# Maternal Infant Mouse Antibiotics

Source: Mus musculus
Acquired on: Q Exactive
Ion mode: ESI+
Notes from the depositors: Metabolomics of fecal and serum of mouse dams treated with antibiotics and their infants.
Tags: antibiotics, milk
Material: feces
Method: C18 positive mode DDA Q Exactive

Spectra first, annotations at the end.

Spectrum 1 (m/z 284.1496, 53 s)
HIGH (20-100%): 134.0966 [C9H12N+ loss of C5H10O5] 188.0708 [C11H10NO2+ loss of C3H12O3]. MID (5-20%): 105.0337 [C7H5O+ loss of C7H17NO4] 105.0700 [C8H9+ loss of C6H13NO5] 121.0650 [C8H9O+ loss of C6H13NO4] 126.0915 [C7H12NO+ loss of C7H10O4] 135.0999 146.0602 [C9H8NO+ loss of C5H14O4] 163.0756 [C10H11O2+ loss of C4H11NO3] 266.1392 [C14H20NO4+ loss of H2O] 284.1493 [C14H22NO5+ precursor]. LOW (0-5%): 70.0655 [C4H8N+] 84.0445 84.0810 [C5H10N+] 86.0967 98.0602 102.0550 110.0715 120.0656 123.0442 128.1071 152.0709 189.0740 205.0975 206.8880 236.0920 239.1752 262.8770 268.1186.
Spectrum 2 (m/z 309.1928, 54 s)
HIGH (20-100%): 72.0812 [C4H10N+] 100.1122 [C6H14N+] 188.0708 236.1285 [C13H18NO3+ loss of C2H7N3] 309.1920 [C15H25N4O3+ precursor]. MID (5-20%): 70.0654 [C4H8N+] 84.0809 [C5H10N+] 88.0395 [C3H6NO2+] 114.1025 [C5H12N3+ loss of C10H13NO3] 115.0869 [C5H11N2O+ loss of C10H14N2O2] 122.0814 [C4H12NO3+ loss of C11H13N3] 125.0960 [C8H13O+ loss of C7H12N4O2] 126.0220 129.1024 [C6H13N2O+ loss of C9H12N2O2] 132.0809 [C9H10N+ loss of C6H15N3O3] 137.1075 [C8H13N2+ loss of C7H12N2O3] 146.0604 [C9H8NO+ loss of C6H17N3O2] 160.0603 164.0706 [C9H10NO2+ loss of C6H15N3O] 165.0549 [C9H9O3+ loss of C6H16N4] 178.0713 178.0860 [C10H12NO2+ loss of C5H13N3O] 235.1444 [C13H19N2O2+ loss of C2H6N2O] 237.1309 237.1486 253.1548 [C13H21N2O3+ loss of C2H4N2] 261.1227 264.2068 278.1497 [C14H20N3O3+ loss of CH5N] 292.1660 [C15H22N3O3+ loss of NH3]. LOW (0-5%): 86.0966 [C5H12N+] 120.0808 [C8H10N+ loss of C7H15N3O3] 128.1183 [C6H14N3+ loss of C9H11NO3] 149.0961 [C10H13O+ loss of C5H12N4O2] 263.1391 [C14H19N2O3+ loss of CH6N2] 264.1223.
Spectrum 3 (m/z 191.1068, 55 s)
HIGH (20-100%): 101.0235 131.0858 [C10H11+ loss of C2H4O2] 145.1015 [C11H13+ loss of CH2O2] 146.0603 191.1066 [C12H15O2+ precursor]. MID (5-20%): 55.0184 [C3H3O+ loss of C9H12O] 59.0497 [C3H7O+ loss of C9H8O] 67.0547 [C5H7+ loss of C7H8O2] 73.0288 [C3H5O2+ loss of C9H10] 75.0266 86.0603 91.0543 [C7H7+ loss of C5H8O2] 97.0649 [C6H9O+ loss of C6H6O] 105.0700 [C8H9+ loss of C4H6O2] 105.9631 115.0756 [C6H11O2+ loss of C6H4] 117.0699 [C9H9+ loss of C3H6O2] 120.0812 123.9646 128.0196 129.0703 [C10H9+ loss of C2H6O2] 132.0480 132.0890 133.0650 [C9H9O+ loss of C3H6O] 137.0600 [C8H9O2+ loss of C4H6] 157.0864 173.0961 [C12H13O+ loss of H2O]. LOW (0-5%): 79.0546 81.0702 [C6H9+ loss of C6H6O2] 95.0857 [C7H11+ loss of C5H4O2] 119.0859 132.0808 133.1012 146.1048 149.0965 [C10H13O+ loss of C2H2O] 155.0709.
Spectrum 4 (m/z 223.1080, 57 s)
HIGH (20-100%): 120.0810 [C8H10N+ loss of C3H5NO3] 166.0865 [C9H12NO2+ loss of C2H3NO] 177.1025 [C10H13N2O+ loss of CH2O2]. MID (5-20%): 58.0657 [C3H8N+ loss of C8H7NO3] 91.0544 [C7H7+ loss of C4H8N2O3] 93.0700 [C7H9+ loss of C4H6N2O3] 101.0599 [C5H9O2+ loss of C6H6N2O] 113.9639 119.0493 [C8H7O+ loss of C3H8N2O2] 121.0650 [C8H9O+ loss of C3H6N2O2] 121.0844 141.9588 155.9750 165.0549 [C9H9O3+ loss of C2H6N2] 167.0900 178.1229 207.1132 223.1071 [C11H15N2O3+ precursor]. LOW (0-5%): 60.0813 [C3H10N+ loss of C8H5NO3] 70.0655 [C4H8N+ loss of C7H7NO3] 79.0545 [C6H7+ loss of C5H8N2O3] 99.0442 105.0336 131.0495 [C9H7O+ loss of C2H8N2O2] 137.9647 149.0240 159.9691 161.1076 163.0392 [C9H7O3+ loss of C2H8N2] 177.9566 200.9727.
Spectrum 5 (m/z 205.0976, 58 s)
HIGH (20-100%): 146.0603 [C9H8NO+ loss of C2H5NO] 188.0709 [C11H10NO2+ loss of NH3]. MID (5-20%): 118.0653 [C8H8N+ loss of C3H5NO2] 144.0811 [C10H10N+ loss of CH3NO2] 147.0636 159.0920 [C10H11N2+ loss of CH2O2] 189.0742. LOW (0-5%): 132.0810 [C9H10N+ loss of C2H3NO2] 162.1028 170.0603 [C11H8NO+ loss of H2O + NH3] 205.0974 [C11H13N2O2+ precursor].
Spectrum 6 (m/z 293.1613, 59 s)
HIGH (20-100%): 70.0655 [C4H8N+] 112.0871 [C5H10N3+ loss of C9H11NO3] 293.1613 [C14H21N4O3+ precursor]. LOW (0-5%): 71.0689 113.0904.
Spectrum 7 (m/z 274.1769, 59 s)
HIGH (20-100%): 72.0811 [C4H10N+] 86.0967 [C5H12N+ loss of C7H12N2O4] 115.0868 [C5H11N2O+ loss of C7H13NO3] 116.0709 [C5H10NO2+ loss of C7H14N2O2] 121.0650 [C8H9O+ loss of C4H15N3O3] 129.1024 [C6H13N2O+ loss of C6H11NO3] 132.1021 [C6H14NO2+ loss of C6H10N2O2] 143.0816 [C6H11N2O2+ loss of C6H13NO2] 193.1339 [C11H17N2O+ loss of CH7NO3] 229.1546 [C11H21N2O3+ loss of CH3NO]. MID (5-20%): 55.0548 [C4H7+] 70.0655 [C4H8N+] 84.0809 [C5H10N+ loss of C7H14N2O4] 84.9928 [C3HO3+ loss of C9H23N3O] 93.0702 [C7H9+ loss of C5H15N3O4] 95.0494 [C6H7O+ loss of C6H17N3O3] 95.0858 [C7H11+ loss of C5H13N3O4] 105.0701 [C8H9+ loss of C4H15N3O4] 112.0871 [C5H10N3+ loss of C7H14O4] 114.0914 [C6H12NO+ loss of C6H12N2O3] 118.0862 [C5H12NO2+ loss of C7H12N2O2] 123.0441 [C7H7O2+ loss of C5H17N3O2] 130.0502 [C5H8NO3+ loss of C7H16N2O] 132.9262 133.0284 [C8H5O2+ loss of C4H19N3O2] 134.0815 [C5H12NO3+ loss of C7H12N2O] 151.0394 157.0975 [C7H13N2O2+ loss of C5H11NO2] 170.1178 [C9H16NO2+ loss of C3H8N2O2] 175.1078 [C7H15N2O3+ loss of C5H9NO] 193.9009 193.9100 203.1390 [C9H19N2O3+ loss of C3H5NO] 216.1234 [C10H18NO4+ loss of C2H6N2] 232.9233 257.1501 [C12H21N2O4+ loss of NH3].
Spectrum 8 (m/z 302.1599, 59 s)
HIGH (20-100%): 70.0655 [C4H8N+] 72.0812 [C4H10N+] 85.0286 [C4H5O2+] 86.0966 [C5H12N+] 105.0700 [C8H9+ loss of C6H15NO6] 116.0708 [C5H10NO2+ loss of C9H14O4] 126.0915 [C7H12NO+ loss of C7H12O5] 130.0655 [C9H8N+ loss of C5H16O6] 158.0813 [C7H12NO3+ loss of C7H12O3] 163.0756 [C10H11O2+ loss of C4H13NO4] 185.1649 197.0811 [C10H13O4+ loss of C4H11NO2] 276.0902 285.1813 302.1607 [C14H24NO6+ precursor]. MID (5-20%): 60.0813 [C3H10N+] 84.0809 [C5H10N+] 97.0286 [C5H5O2+] 98.0602 [C5H8NO+] 105.0337 [C7H5O+ loss of C7H19NO5] 112.0758 [C6H10NO+ loss of C8H14O5] 113.0597 [C6H9O2+ loss of C8H15NO4] 121.0648 [C8H9O+ loss of C6H15NO5] 142.0866 [C7H12NO2+ loss of C7H12O4] 144.0811 [C10H10N+ loss of C4H14O6] 155.1182 159.0443 [C10H7O2+ loss of C4H17NO4] 159.0917 173.0922 183.1128 189.1236 199.1809 205.0947 239.1758 266.1024 275.0321.
Spectrum 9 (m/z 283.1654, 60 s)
HIGH (20-100%): 155.1181 [C8H15N2O+ loss of C6H8O3] 183.1130 [C9H15N2O2+ loss of C5H8O2] 283.1656 [C14H23N2O4+ precursor]. MID (5-20%): 83.0606 [C4H7N2+] 105.0701 [C8H9+ loss of C6H14N2O4] 126.0916 [C7H12NO+ loss of C7H11NO3] 134.0966 [C9H12N+ loss of C5H11NO4] 142.0501 [C6H8NO3+ loss of C8H15NO] 156.1214 163.0755 [C10H11O2+ loss of C4H12N2O2] 184.1162 188.0704 [C11H10NO2+ loss of C3H13NO2] 266.1389 [C14H20NO4+ loss of NH3] 266.9249. LOW (0-5%): 55.0547 [C4H7+] 59.0609 [C2H7N2+] 70.0655 [C4H8N+] 84.0810 [C5H10N+ loss of C9H13NO4] 86.0966 [C5H12N+ loss of C9H11NO4] 87.0443 [C4H7O2+ loss of C10H16N2O2] 87.0555 [C3H7N2O+ loss of C11H16O3] 89.0598 99.0553 [C4H7N2O+ loss of C10H16O3] 101.0597 [C5H9O2+ loss of C9H14N2O2] 105.0336 [C7H5O+ loss of C7H18N2O3] 114.0549 [C5H8NO2+ loss of C9H15NO2] 121.0647 [C8H9O+ loss of C6H14N2O3] 122.0713 127.1231 [C7H15N2+ loss of C7H8O4] 146.0602 [C9H8NO+ loss of C5H15NO3] 164.0708 [C9H10NO2+ loss of C5H13NO2] 166.0863 [C9H12NO2+ loss of C5H11NO2] 184.0586 237.1593 [C13H21N2O2+ loss of CH2O2] 238.0711 248.1291 [C14H18NO3+ loss of H2O + NH3].
Spectrum 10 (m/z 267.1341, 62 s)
HIGH (20-100%): 74.0604 [C3H8NO+ loss of C10H11NO3] 120.0810 [C8H10N+ loss of C5H9NO4] 166.0866 [C9H12NO2+ loss of C4H7NO2] 267.1343 [C13H19N2O4+ precursor]. MID (5-20%): 56.0501 [C3H6N+] 58.0656 [C3H8N+] 72.0812 [C4H10N+ loss of C9H9NO4] 84.0447 [C4H6NO+ loss of C9H13NO3] 87.0443 105.0337 137.0599 [C8H9O2+ loss of C5H10N2O2] 163.0754 221.1287 [C12H17N2O2+ loss of CH2O2] 249.1241 [C13H17N2O3+ loss of H2O] 250.1440. LOW (0-5%): 59.0496 70.0655 [C4H8N+ loss of C9H11NO4] 75.0637 96.0445 102.0551 107.0493 121.0843 167.0821 167.0900 179.0704 203.1179 [C12H15N2O+ loss of CH2O2 + H2O] 207.0656 250.1310 251.1478.
Spectrum 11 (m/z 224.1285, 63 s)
HIGH (20-100%): 93.0701 [C7H9+ loss of C5H9NO3] 121.0649 [C8H9O+ loss of C4H9NO2] 165.0549 [C9H9O3+ loss of C3H9N] 207.1131 224.1285 [C12H18NO3+ precursor]. MID (5-20%): 58.0657 [C3H8N+ loss of C9H10O3] 60.0813 [C3H10N+ loss of C9H8O3] 79.0545 [C6H7+ loss of C6H11NO3] 87.0442 [C4H7O2+ loss of C8H11NO] 91.0543 [C7H7+ loss of C5H11NO3] 101.0600 [C5H9O2+ loss of C7H9NO] 105.0700 [C8H9+ loss of C4H9NO3] 113.9639 134.0602 [C8H8NO+ loss of C4H10O2] 141.9589 155.9749 159.9694 161.1076 162.0551 [C9H8NO2+ loss of C3H10O] 177.9567 200.9727. LOW (0-5%): 105.0337 [C7H5O+ loss of C5H13NO2] 107.0495 [C7H7O+ loss of C5H11NO2] 107.0857 [C8H11+ loss of C4H7NO3] 115.0544 [C9H7+ loss of C3H11NO3] 119.0493 [C8H7O+ loss of C4H11NO2] 137.9643 142.0653 [C10H8N+ loss of C2H10O3] 149.0238 150.0917 [C9H12NO+ loss of C3H6O2] 156.9828 159.9461 163.0757 [C10H11O2+ loss of C2H7NO] 174.9935 178.0866 [C10H12NO2+ loss of C2H6O] 206.0815.
Spectrum 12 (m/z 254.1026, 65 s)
HIGH (20-100%): 87.0443 [C4H7O2+ loss of C8H9NO3] 90.0551 [C3H8NO2+ loss of C9H8O3] 105.0336 [C7H5O+ loss of C5H11NO4] 123.0442 [C7H7O2+ loss of C5H9NO3] 149.0600 [C9H9O2+ loss of C3H7NO3] 163.0751 [C10H11O2+ loss of C2H5NO3] 165.0549 [C9H9O3+ loss of C3H7NO2] 232.9225 235.1445 236.0922 [C12H14NO4+ loss of H2O] 237.9457 238.9300 254.1019 [C12H16NO5+ precursor]. MID (5-20%): 73.0287 [C3H5O2+ loss of C9H11NO3] 81.0337 [C5H5O+ loss of C7H11NO4] 84.0811 [C5H10N+ loss of C7H6O5] 86.0602 [C4H8NO+ loss of C8H8O4] 89.0598 [C4H9O2+ loss of C8H7NO3] 90.9767 93.0700 [C7H9+ loss of C5H7NO5] 100.0757 [C5H10NO+ loss of C7H6O4] 103.0391 [C4H7O3+ loss of C8H9NO2] 111.0807 [C7H11O+ loss of C5H5NO4] 123.0809 [C8H11O+ loss of C4H5NO4] 131.9741 132.0809 [C9H10N+ loss of C3H6O5] 133.0856 [C6H13O3+ loss of C6H3NO2] 136.0760 [C8H10NO+ loss of C4H6O4] 142.0689 160.0758 [C10H10NO+ loss of C2H6O4] 176.9332 196.0606 [C9H10NO4+ loss of C3H6O] 213.9230 236.1281 236.1479 250.9340.

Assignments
1 (284.1496): C14H22NO5+; most likely C14H21NO5 as [M+H]+. No structure assigned.
2 (309.1928): The ion is best explained as C15H25N4O3+.
3 (191.1068): The ion is C12H15O2+.
4 (223.1080): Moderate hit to Glycyl-L-phenylalanine, NCC(=O)NC(Cc1ccccc1)C(=O)O; C11H14N2O3 as [M+H]+. The formula is firmer than the structure.
5 (205.0976): [M+H]+ of Tryptophan (C11H12N2O2); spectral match. NC(Cc1c[nH]c2ccccc12)C(=O)O The spectrum does not separate it from O=C(O)CNCc1c[nH]c2ccccc12.
6 (293.1613): Best ion formula, uncertain: C14H21N4O3+. Estimated probability 0.58.
7 (274.1769): C12H24N3O4+; most likely C12H23N3O4 as [M+H]+. No structure assigned.
8 (302.1599): Level 3: CAR 7:2;O2 | C14H23NO6 | [M+H]+.
9 (283.1654): C14H23N2O4+; most likely C14H19NO4 as [M+NH4]+. No structure assigned. Estimated probability 0.77.
10 (267.1341): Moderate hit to H-Thr-Phe-OH, CC(O)C(N)C(=O)NC(Cc1ccccc1)C(=O)O; C13H18N2O4 as [M+H]+. The formula is firmer than the structure.
11 (224.1285): The ion is C12H18NO3+. Estimated probability 0.93.
12 (254.1026): C12H16NO5+; most likely C12H15NO5 as [M+H]+. No structure assigned.
